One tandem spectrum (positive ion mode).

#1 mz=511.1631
* 80.948 27
* 82.945 12
* 90.976 2
* 96.922 10
* 98.919 3
* 112.896 5
* 138.907 2
* 164.931 2
* 198.862 5
* 206.894 4
* 208.891 3
* 256.821 3
* 258.818 2
* 305.084 3 <C10H18NaO9+>
* 347.095 4 <C12H20NaO10+>
* 365.106 71 <C12H22NaO11+>
* 366.109 4
* 511.163 100 <C18H32NaO15+ (precursor)>
Best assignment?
C18H32NaO15+; most likely C18H32O15 as [M+Na]+. No structure assigned. Eluted at 16 s.
Structure candidates for C18H32O15 [M+Na]+, most likely first: CC1OC(OC2C(O)C(CO)OC(O)C2OC2OC(CO)C(O)C(O)C2O)C(O)C(O)C1O (0.09); Glycan 3-Fucosyllactose, CC1OC(OC2C(O)C(O)OC(CO)C2OC2OC(CO)C(O)C(O)C2O)C(O)C(O)C1O (0.05); other (0.86)

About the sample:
Instrument: Q Exactive
Study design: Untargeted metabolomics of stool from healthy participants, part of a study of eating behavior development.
Run type: blank
Method: C18 RP-UHPLC, Q Exactive, positive mode
Data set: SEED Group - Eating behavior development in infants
